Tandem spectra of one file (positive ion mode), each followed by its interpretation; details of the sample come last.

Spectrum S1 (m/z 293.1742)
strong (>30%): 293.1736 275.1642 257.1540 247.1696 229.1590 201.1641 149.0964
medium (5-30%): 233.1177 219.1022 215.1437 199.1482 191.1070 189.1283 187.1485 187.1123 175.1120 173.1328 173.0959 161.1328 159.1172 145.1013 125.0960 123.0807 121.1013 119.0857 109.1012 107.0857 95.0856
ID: Main product ions: 275.1642 C17H23O3+, 247.1696 C16H23O2+, 229.1590 C16H21O+, 149.0964 C10H13O+. Composition C17H25O4+; not identified further. Retention time: 543 s.

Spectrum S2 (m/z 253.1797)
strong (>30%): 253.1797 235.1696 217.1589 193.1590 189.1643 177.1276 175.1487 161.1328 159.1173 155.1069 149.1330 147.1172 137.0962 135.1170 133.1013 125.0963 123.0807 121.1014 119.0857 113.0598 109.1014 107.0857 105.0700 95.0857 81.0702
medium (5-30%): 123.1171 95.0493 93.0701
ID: Main product ions: 235.1696 C15H23O2+, 133.1013 C10H13+, 125.0963 C8H13O+, 121.1014 C9H13+, 119.0857 C9H11+, 107.0857 C8H11+. Composition C15H25O3+; not identified further. Retention time: 527 s.

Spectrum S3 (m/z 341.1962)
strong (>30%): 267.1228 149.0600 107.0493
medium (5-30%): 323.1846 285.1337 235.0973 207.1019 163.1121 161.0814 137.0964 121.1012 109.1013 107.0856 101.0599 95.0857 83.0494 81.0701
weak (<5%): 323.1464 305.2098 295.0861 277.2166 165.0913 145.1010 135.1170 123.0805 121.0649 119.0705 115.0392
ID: Assigned ions: 267.1228 C14H19O5+, 163.1121 C11H15O+, 149.0600 C9H9O2+, 109.1013 C8H13+, 107.0493 C7H7O+, 101.0599 C5H9O2+. Composition C18H29O6+; not identified further. Retention time: 562 s.

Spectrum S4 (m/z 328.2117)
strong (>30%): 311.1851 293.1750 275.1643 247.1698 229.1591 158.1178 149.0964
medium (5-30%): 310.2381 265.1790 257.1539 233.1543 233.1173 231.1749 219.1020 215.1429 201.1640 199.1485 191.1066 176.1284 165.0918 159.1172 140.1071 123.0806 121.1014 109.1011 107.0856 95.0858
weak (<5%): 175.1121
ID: Assigned ions: 293.1750 C17H25O4+, 275.1643 C17H23O3+, 229.1591 C16H21O+. Composition C17H30NO5+; not identified further. Retention time: 544 s.

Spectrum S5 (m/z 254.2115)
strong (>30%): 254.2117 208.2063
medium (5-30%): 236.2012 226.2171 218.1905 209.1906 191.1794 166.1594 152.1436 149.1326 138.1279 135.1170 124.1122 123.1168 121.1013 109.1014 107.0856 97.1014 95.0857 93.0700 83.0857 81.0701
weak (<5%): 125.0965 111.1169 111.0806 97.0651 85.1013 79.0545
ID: Fragment formulas: 208.2063 C14H26N+, 95.0857 C7H11+. Composition C15H28NO2+; not identified further. Retention time: 527 s.

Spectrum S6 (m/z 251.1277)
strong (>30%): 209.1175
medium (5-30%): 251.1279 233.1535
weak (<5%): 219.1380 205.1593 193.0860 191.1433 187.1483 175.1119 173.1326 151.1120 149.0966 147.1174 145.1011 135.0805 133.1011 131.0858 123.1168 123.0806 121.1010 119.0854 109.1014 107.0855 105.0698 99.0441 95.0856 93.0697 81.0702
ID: Fragment formulas: 209.1175 C12H17O3+, 123.0806 C8H11O+. Composition C14H19O4+; not identified further. Retention time: 552 s.

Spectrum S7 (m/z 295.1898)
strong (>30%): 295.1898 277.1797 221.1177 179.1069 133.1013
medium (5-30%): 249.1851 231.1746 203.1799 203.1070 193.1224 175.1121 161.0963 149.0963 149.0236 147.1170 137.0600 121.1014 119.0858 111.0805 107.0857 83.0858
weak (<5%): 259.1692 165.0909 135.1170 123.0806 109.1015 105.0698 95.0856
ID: Main product ions: 277.1797 C17H25O3+, 221.1177 C13H17O3+. Ion C17H27O4+, likely [M+H]+ of C17H26O4; structure open. Retention time: 553 s.
Structure candidates for C17H26O4 [M+H]+, most likely first: CC(C)(C)C1=CC(O)(CCC(=O)O)C=C(C(C)(C)C)C1=O, p=0.15; not listed, p=0.85

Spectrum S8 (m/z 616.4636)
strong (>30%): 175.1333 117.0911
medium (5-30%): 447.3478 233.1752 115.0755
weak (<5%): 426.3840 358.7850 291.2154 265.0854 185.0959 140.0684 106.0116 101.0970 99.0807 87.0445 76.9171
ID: Main product ions: 233.1752 C12H25O4+, 175.1333 C9H19O3+, 117.0911 C6H13O2+, 115.0755 C6H11O2+. PPG (10), CC(O)COC(C)COC(C)COC(C)COC(C)COC(C)COC(C)COC(C)COC(C)COC(C)CO or a close isomer (C30H62O11, [M+NH4]+). Class: Organooxygen compounds. Retention time: 547 s.
Structure candidates for C30H62O11 [M+NH4]+, most likely first: PPG (10), CC(O)COC(C)COC(C)COC(C)COC(C)COC(C)COC(C)COC(C)COC(C)COC(C)CO, p=0.47; CC(O)COC(C)COC(C)COC(C)COC(C)COCC(C)OCC(C)OCC(C)OCC(C)OCC(C)O, p=0.10; not listed, p=0.43

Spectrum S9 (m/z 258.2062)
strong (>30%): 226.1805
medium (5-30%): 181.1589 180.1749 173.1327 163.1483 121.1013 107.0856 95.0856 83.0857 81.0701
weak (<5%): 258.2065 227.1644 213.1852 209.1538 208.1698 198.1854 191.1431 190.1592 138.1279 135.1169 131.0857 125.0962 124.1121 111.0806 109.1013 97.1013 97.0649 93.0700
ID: Main product ions: 226.1805 C13H24NO2+, 180.1749 C12H22N+. Composition C14H28NO3+; not identified further. Class: Fatty Acyls. Retention time: 546 s.

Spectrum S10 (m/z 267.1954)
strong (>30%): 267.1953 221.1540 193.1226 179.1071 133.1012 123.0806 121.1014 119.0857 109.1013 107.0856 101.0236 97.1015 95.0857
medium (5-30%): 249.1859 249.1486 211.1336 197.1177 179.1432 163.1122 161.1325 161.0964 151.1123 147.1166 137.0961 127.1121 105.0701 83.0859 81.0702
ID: Assigned ions: 221.1540 C14H21O2+, 121.1014 C9H13+, 119.0857 C9H11+, 101.0236 C4H5O3+. Composition C16H27O3+; not identified further. Retention time: 530 s.

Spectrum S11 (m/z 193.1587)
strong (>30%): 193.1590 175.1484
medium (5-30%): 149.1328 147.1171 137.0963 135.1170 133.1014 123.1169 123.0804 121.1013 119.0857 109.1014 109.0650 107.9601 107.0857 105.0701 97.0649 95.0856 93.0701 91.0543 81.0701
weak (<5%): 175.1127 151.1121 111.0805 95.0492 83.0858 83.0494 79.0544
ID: Main product ions: 175.1484 C13H19+, 95.0856 C7H11+, 93.0701 C7H9+. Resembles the [M+H-2H2O]+ spectrum of 12-Hydroxy lauric acid (O=C(O)CCCCCCCCCCCO, m/z 181.1587); the precursor differs by +C. That gives C13H21O+. Treat the relationship as a lead only. Retention time: 560 s.

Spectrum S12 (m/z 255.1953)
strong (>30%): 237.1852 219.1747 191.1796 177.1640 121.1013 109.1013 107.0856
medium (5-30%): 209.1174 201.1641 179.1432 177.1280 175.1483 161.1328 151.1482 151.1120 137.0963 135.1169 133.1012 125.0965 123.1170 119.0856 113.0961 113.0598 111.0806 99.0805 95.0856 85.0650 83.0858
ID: Main product ions: 237.1852 C15H25O2+, 191.1796 C14H23+, 109.1013 C8H13+. Composition C15H27O3+; not identified further. Retention time: 554 s.

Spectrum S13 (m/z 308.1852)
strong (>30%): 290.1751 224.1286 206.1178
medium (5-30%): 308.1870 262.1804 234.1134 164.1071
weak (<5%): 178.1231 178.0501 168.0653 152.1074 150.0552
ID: Assigned ions: 290.1751 C17H24NO3+, 262.1804 C16H24NO2+, 224.1286 C12H18NO3+, 206.1178 C12H16NO2+. Ion C17H26NO4+, likely [M+H]+ of C17H25NO4; structure open. Retention time: 542 s.

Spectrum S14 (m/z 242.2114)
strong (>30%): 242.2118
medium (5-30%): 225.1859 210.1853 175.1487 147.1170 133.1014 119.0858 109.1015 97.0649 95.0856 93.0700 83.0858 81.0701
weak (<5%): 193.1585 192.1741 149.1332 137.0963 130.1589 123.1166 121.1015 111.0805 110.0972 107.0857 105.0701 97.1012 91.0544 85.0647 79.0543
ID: Fragments: 210.1853 C13H24NO+, 95.0856 C7H11+, 81.0701 C6H9+. Composition C14H28NO2+; not identified further. Retention time: 561 s.

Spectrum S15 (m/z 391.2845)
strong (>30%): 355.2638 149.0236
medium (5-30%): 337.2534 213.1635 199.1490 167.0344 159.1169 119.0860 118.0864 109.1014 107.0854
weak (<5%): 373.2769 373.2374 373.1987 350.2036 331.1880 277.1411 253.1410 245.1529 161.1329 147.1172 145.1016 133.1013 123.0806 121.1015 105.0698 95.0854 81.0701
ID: Fragments: 355.2638 C24H35O2+, 337.2534 C24H33O+, 213.1635 C16H21+, 167.0344 C8H7O4+, 149.0236 C8H5O3+, 119.0860 C9H11+. Composition C24H39O4+; not identified further. Class: Steroids and steroid derivatives. Retention time: 526 s.

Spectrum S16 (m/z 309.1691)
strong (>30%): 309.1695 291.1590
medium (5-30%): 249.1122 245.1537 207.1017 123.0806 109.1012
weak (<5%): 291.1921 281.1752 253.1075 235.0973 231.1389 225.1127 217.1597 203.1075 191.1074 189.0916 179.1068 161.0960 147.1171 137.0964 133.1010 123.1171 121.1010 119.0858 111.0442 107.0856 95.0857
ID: Fragments: 291.1590 C17H23O4+, 249.1122 C14H17O4+, 245.1537 C16H21O2+, 207.1017 C12H15O3+. Ion C17H25O5+, likely [M+H]+ of C17H24O5; structure open. Retention time: 550 s.

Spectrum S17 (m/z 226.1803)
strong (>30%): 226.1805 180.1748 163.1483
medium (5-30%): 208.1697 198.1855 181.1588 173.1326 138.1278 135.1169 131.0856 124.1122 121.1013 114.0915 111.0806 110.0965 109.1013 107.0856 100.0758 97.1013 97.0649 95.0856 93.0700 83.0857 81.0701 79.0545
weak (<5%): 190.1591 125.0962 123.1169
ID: Fragment formulas: 180.1748 C12H22N+, 163.1483 C12H19+, 107.0856 C8H11+, 95.0856 C7H11+, 83.0857 C6H11+, 81.0701 C6H9+. Level 3: related to the [M+H-H2O]+ ion of Brassylic acid, O=C(O)CCCCCCCCCCCC(=O)O, with +HN -O (-0.9840 Da). That gives C13H24NO2+. Likely change: O replaced by NH (such as acid to amide). Treat the relationship as a lead only. Retention time: 544 s.

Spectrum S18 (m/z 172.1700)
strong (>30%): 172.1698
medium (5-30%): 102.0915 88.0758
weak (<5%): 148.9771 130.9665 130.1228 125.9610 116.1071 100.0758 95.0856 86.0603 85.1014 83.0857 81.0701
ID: Fragments: 116.1071 C6H14NO+, 102.0915 C5H12NO+, 88.0758 C4H10NO+, 85.1014 C6H13+. Ion C10H22NO+, likely [M+H]+ of C10H21NO; structure open. Retention time: 541 s.
Structure candidates for C10H21NO [M+H]+, most likely first: Decanamide, CCCCCCCCCC(N)=O, p=0.12; N,N-Dimethyloctanamide, CCCCCCCC(=O)N(C)C, p=0.07; not listed, p=0.81

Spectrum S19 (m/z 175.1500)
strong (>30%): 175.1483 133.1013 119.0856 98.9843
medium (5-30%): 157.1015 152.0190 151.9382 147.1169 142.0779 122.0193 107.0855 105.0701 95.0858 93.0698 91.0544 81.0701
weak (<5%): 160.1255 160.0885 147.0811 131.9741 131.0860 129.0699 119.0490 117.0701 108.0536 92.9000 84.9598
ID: Fragments: 133.1013 C10H13+, 119.0856 C9H11+, 105.0701 C8H9+. Composition C13H19+; not identified further. Retention time: 561 s.

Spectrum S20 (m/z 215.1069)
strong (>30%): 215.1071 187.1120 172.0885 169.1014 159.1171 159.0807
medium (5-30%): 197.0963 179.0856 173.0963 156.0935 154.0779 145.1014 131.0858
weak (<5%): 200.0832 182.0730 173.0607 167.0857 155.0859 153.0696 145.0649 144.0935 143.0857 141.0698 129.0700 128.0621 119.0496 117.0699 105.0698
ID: Composition C14H15O2+; not identified further. Retention time: 557 s.

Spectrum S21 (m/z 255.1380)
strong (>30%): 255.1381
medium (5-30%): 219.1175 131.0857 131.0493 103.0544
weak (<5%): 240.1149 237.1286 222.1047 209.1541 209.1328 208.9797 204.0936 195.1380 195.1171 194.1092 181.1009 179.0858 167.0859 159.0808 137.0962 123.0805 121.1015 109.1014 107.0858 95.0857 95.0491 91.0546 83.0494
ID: Fragment formulas: 219.1175 C17H15+, 131.0857 C10H11+, 131.0493 C9H7O+, 103.0544 C8H7+. Composition C17H19O2+; not identified further. Retention time: 531 s.

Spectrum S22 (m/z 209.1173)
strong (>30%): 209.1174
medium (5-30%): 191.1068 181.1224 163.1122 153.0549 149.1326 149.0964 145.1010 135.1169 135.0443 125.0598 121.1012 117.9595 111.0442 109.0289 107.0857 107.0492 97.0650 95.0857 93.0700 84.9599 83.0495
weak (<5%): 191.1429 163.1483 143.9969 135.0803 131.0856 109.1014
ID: Composition C12H17O3+; not identified further. Retention time: 555 s.

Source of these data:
MS platform: Q-Exactive
Material: culture dissolved organic matter
Run type: medium control
Extract: filtered (DOM)
Data set: Pseudonitzschia Metabolomes
